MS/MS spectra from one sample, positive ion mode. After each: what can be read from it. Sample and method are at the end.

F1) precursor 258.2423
strong (>30%): 58.0655 [C3H8N+] 76.0760 [C3H10NO+ (C12H22O lost)] 227.1997 [C14H27O2+ (CH5N lost)]
medium (5-30%): 57.0706 [C4H9+] 61.0401 107.0859 [C8H11+ (C7H21NO2 lost)] 111.9754 114.0661 130.0865 [C6H12NO2+ (C9H20 lost)] 181.0865 258.2417 [precursor]
Assignment: C15H32NO2+; most likely C15H31NO2 as [M+H]+. No structure assigned. Likely class: Fatty Acyls. Confidence 0.98. tR 317 s.

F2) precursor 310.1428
strong (>30%): 85.0284 [C4H5O2+] 195.0439 [C13H7O2+ (C6H13NO lost)] 225.0546 [C14H9O3+ (C5H11N lost)] 310.1431 [precursor]
medium (5-30%): 80.9479 81.0701 [C6H9+] 82.9448 167.0490 [C12H7O+ (C7H13NO2 lost)] 213.0546 [C13H9O3+ (C6H11N lost)] 226.0582
weak (<5%): 61.8942 65.9530 79.0545 105.0698 [C8H9+] 157.0484
Assignment: Ion formula C19H20NO3+; adduct and structure open. Confidence 1.00. tR 317 s.

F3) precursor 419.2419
strong (>30%): 309.2209 [C22H29O+ (C2H6O5 lost)] 327.2318 [C22H31O2+ (C2H4O4 lost)] 355.2267 [C23H31O3+ (CH2O2 + H2O lost)] 373.2364 [C23H33O4+ (CH2O2 lost)] 401.2327 [C24H33O5+ (H2O lost)]
medium (5-30%): 95.0857 [C7H11+] 121.1009 [C9H13+] 123.1164 [C9H15+] 135.1163 [C10H15+] 147.1170 [C11H15+] 173.1324 [C13H17+] 199.1736 219.1373 [C14H19O2+] 261.0461 281.2259 [C21H29+ (C3H6O6 lost)] 328.2358 337.2198
weak (<5%): 107.0851 [C8H11+]
Assignment: Ion formula C24H35O6+; adduct and structure open. Confidence 0.99. tR 319 s.

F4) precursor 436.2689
strong (>30%): 327.2321 [C22H31O2+ (C2H7NO4 lost)] 355.2271 [C23H31O3+ (CH7NO3 lost)] 373.2366 [C23H33O4+ (CH5NO2 lost)] 401.2321 [C24H33O5+ (H2O + NH3 lost)]
medium (5-30%): 62.0042 80.9478 93.0699 [C7H9+] 95.0856 [C7H11+] 123.1163 [C9H15+] 129.9033 159.8621 202.1069 [C9H16NO4+] 251.1258 284.7346 309.2203 [C22H29O+ (C2H9NO5 lost)]
Assignment: C24H38NO6+; most likely C24H34O6 as [M+NH4]+. No structure assigned. Confidence 0.93. tR 319 s.
Structure candidates for C24H34O6 [M+NH4]+, most likely first: CC(C)C1=CC23CCC4C(C)(C(=O)O)CCCC4(C)C2CC1C(C(=O)O)C3C(=O)O: 0.36 | CC(C)C1=CC23CCC4C(C)(C(=O)O)CCCC4(C)C2CC1C(OC=O)C3C(=O)O: 0.06 | CC(C)C12C=C3C(CC4C(C)(C(=O)O)CCCC4(C)C3CC1)C(C(=O)O)C2C(=O)O: 0.04 | not listed: 0.54

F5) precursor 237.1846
strong (>30%): 95.0855 [C7H11+ (C8H14O2 lost)] 109.1012 [C8H13+ (C7H12O2 lost)] 121.1012 [C9H13+ (C6H12O2 lost)] 135.1167 [C10H15+ (C5H10O2 lost)] 154.9708 172.9805 177.0300 191.1793 [C14H23+ (CH2O2 lost)] 219.1743 [C15H23O+ (H2O lost)]
medium (5-30%): 81.0700 [C6H9+ (C9H16O2 lost)] 98.9866 107.0855 [C8H11+ (C7H14O2 lost)] 116.9971 135.0076 137.0962 [C9H13O+ (C6H12O lost)] 137.1323 [C10H17+ (C5H8O2 lost)] 159.0193 237.1844 [precursor]
Assignment: C15H25O2+; most likely C15H24O2 as [M+H]+. No structure assigned. Confidence 0.96. tR 324 s.
Structure candidates for C15H24O2 [M+H]+, most likely first: farnesoic acid, CC(C)=CCCC(C)=CCCC(C)=CC(=O)O: 0.26 | Sanghuanglin, C=C1CCCC(C)(C)C1CCC(C)=CC(=O)O: 0.06 | 3,5,6,10-tetramethylundeca-2,4,9-trienoic acid, CC(C)=CCCC(C)C(C)=CC(C)=CC(=O)O: 0.04 | not listed: 0.64

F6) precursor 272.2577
strong (>30%): 72.0810 [C4H10N+] 227.2007 [C14H27O2+ (C2H7N lost)]
medium (5-30%): 90.0913 [C4H12NO+ (C12H22O lost)] 272.2580 [precursor]
weak (<5%): 57.0703 [C4H9+] 95.0855 [C7H11+ (C9H23NO2 lost)]
Assignment: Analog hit: Lauryl diethanolamide | CCCCCCCCCCCC(=O)N(CCO)CCO | [M+H]+ | delta -15.9949 | -O. Likely C16H33NO2, observed as [M+H]+. Reads as one oxygen fewer (a deoxy form). Treat the relationship as a lead only. tR 324 s.

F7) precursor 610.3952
strong (>30%): 399.3257 [C27H43O2+] 417.3360 [C27H45O3+ (C6H11NO6 lost)]
medium (5-30%): 69.0701 [C5H9+] 95.0857 [C7H11+] 97.0648 [C6H9O+] 141.0182 [C6H5O4+] 177.1263 363.3028 381.3147 [C27H41O+] 418.3388
weak (<5%): 93.0460 109.1010 [C8H13+] 119.0857 [C9H11+] 131.1293 341.2055
Assignment: C33H56NO9+; most likely C33H52O9 as [M+NH4]+. No structure assigned. Likely class: Steroids and steroid derivatives. Confidence 0.97. tR 325 s.

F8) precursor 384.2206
strong (>30%): 81.0700 [C6H9+] 95.0855 [C7H11+] 162.0220 [C5H8NO3S+]
medium (5-30%): 63.0215 67.0544 [C5H7+] 69.0706 [C5H9+] 74.0062 [C2H4NS+] 93.0701 [C7H9+] 103.1206 109.1012 [C8H13+] 120.0115 [C3H6NO2S+] 121.1012 [C9H13+] 123.1168 [C9H15+] 138.0221 [C3H8NO3S+] 191.0781 202.1084 284.0768
weak (<5%): 53.9656
Assignment: C20H34NO4S+; most likely C20H33NO4S as [M+H]+. No structure assigned. Confidence 0.94. tR 327 s.

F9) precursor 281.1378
strong (>30%): 69.0338 [C4H5O+] 107.0855 [C8H11+ (C7H10O5 lost)] 135.0804 [C9H11O+ (C6H10O4 lost)]
medium (5-30%): 57.0340 [C3H5O+] 61.0288 [C2H5O2+] 81.0337 [C5H5O+] 83.0490 [C5H7O+ (C10H14O4 lost)] 85.0285 [C4H5O2+ (C11H16O3 lost)] 91.0393 [C3H7O3+ (C12H14O2 lost)] 119.0855 [C9H11+ (C6H10O5 lost)] 129.0545 [C6H9O3+ (C9H12O2 lost)] 234.1857 262.1793
weak (<5%): 111.0441 147.0649 [C6H11O4+ (C9H10O lost)]
Assignment: Ion formula C15H21O5+; adduct and structure open. Confidence 1.00. tR 329 s.
Structure candidates for C15H22O6 [M+H-H2O]+, most likely first: Cc1ccc(C2OC(CO)C(O)C(C(O)CO)O2)cc1C: 0.27 | Cc1ccc(C2OCC(O)C(C(O)C(O)CO)O2)cc1C: 0.09 | Cc1ccc(C2OCC(O)C(C(O)C(O)CO)O2)c(C)c1: 0.07 | not listed: 0.57

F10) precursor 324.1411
strong (>30%): 123.1169 [C9H15+] 155.0317 [C5H8NaO4+ (C9H15NO2 lost)] 277.1400 324.1423 [precursor]
medium (5-30%): 55.8976 81.0700 [C6H9+] 144.9817 148.9149 228.0656
Assignment: C14H23NNaO6+; most likely C14H23NO6 as [M+Na]+. No structure assigned. Likely class: Fatty Acyls. Confidence 0.95. tR 331 s.

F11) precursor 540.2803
strong (>30%): 205.1227 [C13H17O2+] 219.1381 [C14H19O2+] 301.2154 [C20H29O2+]
medium (5-30%): 231.1389 [C15H19O2+] 302.2198
weak (<5%): 385.6684 455.6909
Assignment: C27H42NO10+; most likely C27H38O10 as [M+NH4]+. No structure assigned. Likely class: Prenol lipids. Confidence 0.98. tR 333 s.

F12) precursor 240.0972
strong (>30%): 89.0598 [C4H9O2+ (C6H5N3O2 lost)] 114.0662 [C4H8N3O+ (C6H6O3 lost)] 194.0926 [C9H12N3O2+ (CH2O2 lost)] 240.0988 [precursor]
medium (5-30%): 70.0656 [C4H8N+ (C6H6N2O4 lost)] 95.0854 [C7H11+ (C3H3N3O4 lost)] 105.0334 [C7H5O+ (C3H9N3O3 lost)] 130.9743 133.0856 134.0963 [C9H12N+ (CH2N2O4 lost)] 140.0453 [C5H6N3O2+ (C5H8O2 lost)] 158.9697 165.1027 [C9H13N2O+ (CHNO3 lost)] 176.9805 177.0285 [C8H5N2O3+ (C2H9NO lost)] 193.1598 194.1164 222.0875 [C10H12N3O3+ (H2O lost)]
Assignment: Tentative composition C10H14N3O4+. Confidence 0.52. tR 333 s.

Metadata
Source: Homo sapiens
Instrument: Q Exactive
Sample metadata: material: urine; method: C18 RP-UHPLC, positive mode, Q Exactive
Study: IIN - Seed Urine Data
Tags: Urine, Diabetes, Human
